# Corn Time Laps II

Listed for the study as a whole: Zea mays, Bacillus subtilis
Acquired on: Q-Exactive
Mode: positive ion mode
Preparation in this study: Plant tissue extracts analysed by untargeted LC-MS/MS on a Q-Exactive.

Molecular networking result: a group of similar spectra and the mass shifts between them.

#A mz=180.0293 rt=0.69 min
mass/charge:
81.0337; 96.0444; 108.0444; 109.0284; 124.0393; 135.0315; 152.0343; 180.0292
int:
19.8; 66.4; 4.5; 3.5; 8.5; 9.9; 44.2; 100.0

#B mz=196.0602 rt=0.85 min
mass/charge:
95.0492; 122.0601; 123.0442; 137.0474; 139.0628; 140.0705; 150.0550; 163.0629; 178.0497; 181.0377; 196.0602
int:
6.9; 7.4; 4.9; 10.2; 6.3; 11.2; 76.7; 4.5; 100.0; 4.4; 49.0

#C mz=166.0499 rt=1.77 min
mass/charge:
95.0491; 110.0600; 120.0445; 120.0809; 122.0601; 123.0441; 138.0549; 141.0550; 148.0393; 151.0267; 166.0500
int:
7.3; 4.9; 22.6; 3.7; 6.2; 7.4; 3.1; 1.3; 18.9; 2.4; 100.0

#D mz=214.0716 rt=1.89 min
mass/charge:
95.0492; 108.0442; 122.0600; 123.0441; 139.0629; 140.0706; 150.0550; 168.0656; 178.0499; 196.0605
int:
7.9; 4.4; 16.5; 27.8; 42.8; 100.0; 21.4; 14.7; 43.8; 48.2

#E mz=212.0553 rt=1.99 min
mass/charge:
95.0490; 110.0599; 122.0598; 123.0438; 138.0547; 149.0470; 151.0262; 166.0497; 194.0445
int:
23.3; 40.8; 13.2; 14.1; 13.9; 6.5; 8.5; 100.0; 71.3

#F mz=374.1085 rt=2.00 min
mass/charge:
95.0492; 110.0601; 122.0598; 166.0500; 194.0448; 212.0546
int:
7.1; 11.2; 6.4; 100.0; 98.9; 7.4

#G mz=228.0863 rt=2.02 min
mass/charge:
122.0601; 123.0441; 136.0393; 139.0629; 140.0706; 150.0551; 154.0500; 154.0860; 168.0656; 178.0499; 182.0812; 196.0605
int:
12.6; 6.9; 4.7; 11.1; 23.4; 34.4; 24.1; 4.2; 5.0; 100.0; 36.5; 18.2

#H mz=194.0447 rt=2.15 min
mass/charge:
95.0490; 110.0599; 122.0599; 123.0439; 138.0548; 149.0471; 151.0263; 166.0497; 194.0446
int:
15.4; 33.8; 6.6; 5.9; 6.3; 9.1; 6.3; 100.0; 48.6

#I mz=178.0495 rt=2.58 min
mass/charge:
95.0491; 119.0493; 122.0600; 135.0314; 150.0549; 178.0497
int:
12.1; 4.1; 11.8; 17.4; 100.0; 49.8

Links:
F - E: 162.0532 (+C6H10O5)
E - C: 46.0054 (+CH2O2)
E - H: 18.0106 (+H2O)
B - C: 30.0103 (+CH2O)
H - A: 14.0154 (+CH2)
H - I: 15.9952 (+O)
G - B: 32.0261 (+CH4O)
G - D: 14.0147 (+CH2)

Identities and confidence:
F: Tentative: DIMBOA + O-Hex (C15H19NO10, [M+H]+), C(O)C1OC(OC2Oc3cc(OC)ccc3N(O)C2=O)C(O)C(O)C1O, or a close isomer.
E: The ion is C9H10NO5+.
C: The ion is C8H8NO3+.
H: The ion is C9H8NO4+.
B: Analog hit: DIBOA | O=C1C(O)Oc2ccccc2N1O | [M+H]+ | delta +14.0157 | +CH2. Likely C9H9NO4, observed as [M+H]+. Suggests one more CH2 (methylated form or homolog). The scaffold is a hypothesis.
A: The ion is C8H6NO4+.
I: The ion is C9H8NO3+.
G: C10H14NO5+; most likely C10H13NO5 as [M+H]+. No structure assigned.
D: C9H12NO5+; most likely C9H11NO5 as [M+H]+. No structure assigned.
